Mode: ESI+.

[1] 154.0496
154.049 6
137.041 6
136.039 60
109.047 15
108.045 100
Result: Composition C7H8NO3+; not identified further. Observed at 0.6 min.
Peak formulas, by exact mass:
  108.045 C6H6NO+ loss of CH2O2
  136.039 C7H6NO2+ loss of H2O
  154.049 C7H8NO3+ precursor

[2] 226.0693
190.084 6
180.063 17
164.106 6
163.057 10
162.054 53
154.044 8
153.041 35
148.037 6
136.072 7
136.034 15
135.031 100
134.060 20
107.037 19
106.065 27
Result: Likely formula C10H11NO5 ([M+H]+, ion C10H12NO5+). Observed at 0.7 min.
Peak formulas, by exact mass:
  106.065 C7H8N+ loss of C3H4O5
  134.060 C8H8NO+ loss of C2H4O4
  162.054 C9H8NO2+ loss of CH2O2 + H2O
Chance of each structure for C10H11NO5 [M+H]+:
  CC(Nc1c(O)cccc1C(=O)O)C(=O)O (0.18)
  CC(Nc1cc(C(=O)O)ccc1O)C(=O)O (0.08)
  5-[[(1S)-1-carboxyethyl]amino]-2-hydroxybenzoic acid, CC(Nc1ccc(O)c(C(=O)O)c1)C(=O)O (0.05)
  not listed (0.69)

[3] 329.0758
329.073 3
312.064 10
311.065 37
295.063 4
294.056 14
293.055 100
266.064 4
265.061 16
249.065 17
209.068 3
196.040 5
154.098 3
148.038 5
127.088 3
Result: Likely formula C16H12N2O6 ([M+H]+, ion C16H13N2O6+). Observed at 0.8 min.
Peak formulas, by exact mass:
  148.038 C8H6NO2+ loss of C8H7NO4
  249.065 C15H9N2O2+ loss of CH4O4
  265.061 C15H9N2O3+ loss of CH2O2 + H2O
  293.055 C16H9N2O4+ loss of 2 H2O
  311.065 C16H11N2O5+ loss of H2O
  329.073 C16H13N2O6+ precursor
Chance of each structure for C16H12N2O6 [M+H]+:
  Actinocin, Cc1c2oc3c(C)ccc(C(=O)O)c3nc-2c(C(=O)O)c(N)c1=O (0.11)
  not listed (0.89)

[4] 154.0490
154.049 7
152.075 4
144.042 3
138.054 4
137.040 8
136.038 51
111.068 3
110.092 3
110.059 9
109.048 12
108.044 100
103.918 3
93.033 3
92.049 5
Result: Likely formula C7H7NO3 ([M+H]+, ion C7H8NO3+). Observed at 0.9 min.
Peak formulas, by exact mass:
  92.049 C6H6N+ loss of CH2O3
  108.044 C6H6NO+ loss of CH2O2
  110.059 C6H8NO+ loss of CO2
  136.038 C7H6NO2+ loss of H2O
  154.049 C7H8NO3+ precursor
Chance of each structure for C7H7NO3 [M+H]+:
  5-Aminosalicylic acid, Nc1ccc(O)c(C(=O)O)c1 (0.28)
  O=C1C=CC(CO)=CC1=NO (0.10)
  2-Amino-5-hydroxybenzoic acid, Nc1ccc(O)cc1C(=O)O (0.09)
  3-Hydroxyanthranilic acid, Nc1c(O)cccc1C(=O)O (0.04)
  3-aminosalicylic acid, Nc1cccc(C(=O)O)c1O (0.04)
  not listed (0.45)

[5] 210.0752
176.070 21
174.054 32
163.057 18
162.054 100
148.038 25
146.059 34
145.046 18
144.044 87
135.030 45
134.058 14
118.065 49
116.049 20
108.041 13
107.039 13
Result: Ion formula probably C10H12NO4+. Observed at 1.0 min.
Peak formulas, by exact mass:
  116.049 C8H6N+ loss of C2H6O4
  118.065 C8H8N+ loss of C2H4O4
  144.044 C9H6NO+ loss of CH6O3
  146.059 C9H8NO+ loss of CH2O2 + H2O
  148.038 C8H6NO2+ loss of C2H6O2
  162.054 C9H8NO2+ loss of CH4O2
  174.054 C10H8NO2+ loss of 2 H2O

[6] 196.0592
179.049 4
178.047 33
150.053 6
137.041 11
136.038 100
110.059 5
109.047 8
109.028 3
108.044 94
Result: Composition C9H10NO4+; not identified further. Likely class: Benzene and substituted derivatives. Observed at 1.3 min.
Peak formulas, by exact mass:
  108.044 C6H6NO+ loss of C3H4O3
  110.059 C6H8NO+ loss of C3H2O3
  136.038 C7H6NO2+ loss of C2H4O2

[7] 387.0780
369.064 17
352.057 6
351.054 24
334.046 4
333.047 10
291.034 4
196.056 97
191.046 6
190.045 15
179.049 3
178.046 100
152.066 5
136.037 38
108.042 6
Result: The ion is best explained as C15H9F2N8O3+. Observed at 1.5 min.
Peak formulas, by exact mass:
  291.034 C12H5F2N4O3+ loss of C3H4N4
  369.064 C15H7F2N8O2+ loss of H2O

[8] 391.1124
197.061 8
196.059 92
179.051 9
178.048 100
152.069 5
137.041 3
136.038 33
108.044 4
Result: Composition C18H19N2O8+; not identified further. Likely class: Benzene and substituted derivatives. Observed at 1.7 min.
Peak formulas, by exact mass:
  136.038 C7H6NO2+
  152.069 C8H10NO2+
  178.048 C9H8NO3+
  196.059 C9H10NO4+ loss of C9H9NO4

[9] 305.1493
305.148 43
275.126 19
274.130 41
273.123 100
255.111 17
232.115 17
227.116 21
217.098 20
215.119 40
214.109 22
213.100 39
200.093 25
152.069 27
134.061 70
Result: Ion formula probably C16H21N2O4+. Observed at 1.8 min.
Peak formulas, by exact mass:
  134.061 C8H8NO+ loss of C8H13NO3
  152.069 C8H10NO2+ loss of C8H11NO2
  200.093 C9H14NO4+ loss of C7H7N
  213.100 C13H13N2O+ loss of C3H8O3
  215.119 C13H15N2O+ loss of C3H6O3
  217.098 C12H13N2O2+ loss of C4H8O2
  227.116 C14H15N2O+ loss of C2H6O3
  255.111 C15H15N2O2+ loss of CH6O2
  273.123 C15H17N2O3+ loss of CH4O
  305.148 C16H21N2O4+ precursor

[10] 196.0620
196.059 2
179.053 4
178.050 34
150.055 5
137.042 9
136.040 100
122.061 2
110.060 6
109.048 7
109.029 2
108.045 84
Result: Composition C9H10NO4+; not identified further. Likely class: Benzene and substituted derivatives. Observed at 1.8 min.
Peak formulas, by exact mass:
  108.045 C6H6NO+ loss of C3H4O3
  110.060 C6H8NO+ loss of C3H2O3
  136.040 C7H6NO2+ loss of C2H4O2
  150.055 C8H8NO2+ loss of CH2O2
  178.050 C9H8NO3+ loss of H2O
  196.059 C9H10NO4+ precursor

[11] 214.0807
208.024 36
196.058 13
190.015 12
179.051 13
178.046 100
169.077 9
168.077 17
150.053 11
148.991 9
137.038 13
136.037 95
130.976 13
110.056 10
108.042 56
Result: No annotation. Observed at 2.2 min.

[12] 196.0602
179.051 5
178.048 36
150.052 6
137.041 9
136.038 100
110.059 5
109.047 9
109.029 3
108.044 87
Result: C9H9NO4, [M+H]+: N-Acetyl Mesalazine or an isomer (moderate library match). CC(=O)Nc1ccc(O)c(C(=O)O)c1. Compound class: Benzenoids > Benzene and substituted derivatives. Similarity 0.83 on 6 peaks. Observed at 2.3 min.
Peak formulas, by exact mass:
  108.044 C6H6NO+ loss of C3H4O3
  110.059 C6H8NO+ loss of C3H2O3
  136.038 C7H6NO2+ loss of C2H4O2
  178.048 C9H8NO3+ loss of H2O

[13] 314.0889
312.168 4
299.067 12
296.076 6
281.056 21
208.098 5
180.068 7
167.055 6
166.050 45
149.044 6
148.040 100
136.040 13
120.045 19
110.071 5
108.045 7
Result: Likely formula C13H15NO8 ([M+H]+, ion C13H16NO8+). Observed at 2.9 min.
Peak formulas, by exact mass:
  108.045 C6H6NO+
  120.045 C7H6NO+ loss of C6H10O7
  136.040 C7H6NO2+ loss of C6H10O6
  148.040 C8H6NO2+ loss of C5H10O6
  166.050 C8H8NO3+ loss of C5H8O5
  208.098 C11H14NO3+ loss of C2H2O5
  296.076 C13H14NO7+ loss of H2O
Chance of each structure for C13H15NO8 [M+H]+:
  CC(O)(CC(Nc1cc(C(=O)O)ccc1O)C(=O)O)C(=O)O (0.17)
  O=CC(O)C(O)C(O)C(=O)CNc1c(O)cccc1C(=O)O (in silico) (0.03)
  not listed (0.80)

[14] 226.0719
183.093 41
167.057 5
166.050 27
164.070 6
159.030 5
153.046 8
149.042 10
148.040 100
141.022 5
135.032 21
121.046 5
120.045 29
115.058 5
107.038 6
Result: Likely formula C10H11NO5 ([M+H]+, ion C10H12NO5+). Observed at 2.9 min.
Peak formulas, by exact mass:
  120.045 C7H6NO+ loss of C3H6O4
  148.040 C8H6NO2+ loss of C2H6O3
  164.070 C9H10NO2+ loss of CH2O3
  166.050 C8H8NO3+ loss of C2H4O2
Chance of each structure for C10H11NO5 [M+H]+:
  O=C(O)CCNc1cc(C(=O)O)ccc1O (in silico) (0.17)
  not listed (0.83)

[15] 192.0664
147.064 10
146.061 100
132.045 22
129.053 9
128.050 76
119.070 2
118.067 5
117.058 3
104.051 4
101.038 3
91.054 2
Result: (2-oxo-2,3-dihydro-1H-indol-3-yl)acetic acid, C10H9NO3, [M+H]+, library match (level 2). SMILES C(=O)(O)CC1C(O)=Nc2ccccc21. Compound class: Indoles and derivatives. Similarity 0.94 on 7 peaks. Observed at 3.0 min.
Peak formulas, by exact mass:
  91.054 C7H7+ benzyl/tropylium
  101.038 C8H5+ loss of C2H5NO3
  128.050 C9H6N+ loss of CH2O2 + H2O
  132.045 C8H6NO+ loss of C2H4O2
  146.061 C9H8NO+ loss of CH2O2

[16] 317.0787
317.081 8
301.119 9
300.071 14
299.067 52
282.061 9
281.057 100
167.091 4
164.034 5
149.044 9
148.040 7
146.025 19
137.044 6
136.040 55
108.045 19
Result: Likely formula C15H12N2O6 ([M+H]+, ion C15H13N2O6+). Likely class: Benzene and substituted derivatives. Observed at 3.0 min.
Peak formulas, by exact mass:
  108.045 C6H6NO+
  136.040 C7H6NO2+ loss of C8H7NO4
  148.040 C8H6NO2+ loss of C7H7NO4
  164.034 C8H6NO3+ loss of C7H7NO3
  281.057 C15H9N2O4+ loss of 2 H2O
  299.067 C15H11N2O5+ loss of H2O

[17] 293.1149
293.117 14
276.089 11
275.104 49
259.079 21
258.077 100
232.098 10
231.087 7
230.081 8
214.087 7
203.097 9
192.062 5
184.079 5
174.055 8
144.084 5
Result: Composition C14H17N2O5+; not identified further. Observed at 3.2 min.
Peak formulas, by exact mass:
  174.055 C10H8NO2+ loss of C4H9NO3
  214.087 C13H12NO2+ loss of CH5NO3
  230.081 C13H12NO3+ loss of CH5NO2
  232.098 C13H14NO3+ loss of CH3NO2
  258.077 C14H12NO4+ loss of H2O + NH3
  275.104 C14H15N2O4+ loss of H2O

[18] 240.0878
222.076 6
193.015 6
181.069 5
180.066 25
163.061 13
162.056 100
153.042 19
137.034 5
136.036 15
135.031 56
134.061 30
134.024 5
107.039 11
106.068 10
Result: Likely formula C11H13NO5 ([M+H]+, ion C11H14NO5+). Likely class: Carboxylic acids and derivatives. Observed at 3.3 min.
Peak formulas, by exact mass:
  134.024 C7H4NO2+ loss of C4H10O3
  134.061 C8H8NO+ loss of C3H6O4
  162.056 C9H8NO2+ loss of C2H6O3
  180.066 C9H10NO3+ loss of C2H4O2
  222.076 C11H12NO4+ loss of H2O

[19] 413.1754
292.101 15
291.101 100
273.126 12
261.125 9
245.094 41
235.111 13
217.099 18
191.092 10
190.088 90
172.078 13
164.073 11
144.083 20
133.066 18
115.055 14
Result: Likely formula C22H24N2O6 ([M+H]+, ion C22H25N2O6+). Likely class: Carboxylic acids and derivatives. Observed at 3.7 min.
Peak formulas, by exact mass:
  115.055 C9H7+
  133.066 C9H9O+
  217.099 C17H13+ loss of C5H12N2O6
  235.111 C17H15O+ loss of C5H10N2O5
  245.094 C18H13O+ loss of C4H12N2O5
  273.126 C20H17O+ loss of C2H8N2O5
  291.101 C19H15O3+ loss of C3H10N2O3
Chance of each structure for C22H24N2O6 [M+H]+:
  O=C(O)CN1C(=O)C(NC(CC(O)c2ccccc2)C(=O)O)CCc2ccccc21 (in silico) (0.21)
  not listed (0.79)

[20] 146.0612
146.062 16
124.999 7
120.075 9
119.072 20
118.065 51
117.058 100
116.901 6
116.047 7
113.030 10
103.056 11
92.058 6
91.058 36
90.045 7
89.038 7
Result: Composition C9H8NO+; not identified further. Likely class: Indoles and derivatives. Observed at 3.9 min.
Peak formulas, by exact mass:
  89.038 C7H5+ loss of C2H3NO
  118.065 C8H8N+ loss of CO

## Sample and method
Species: Homo sapiens
Acquired on: maXis
Study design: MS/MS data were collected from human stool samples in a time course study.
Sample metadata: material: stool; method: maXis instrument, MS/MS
Study: Human Stool Study from Human Stool
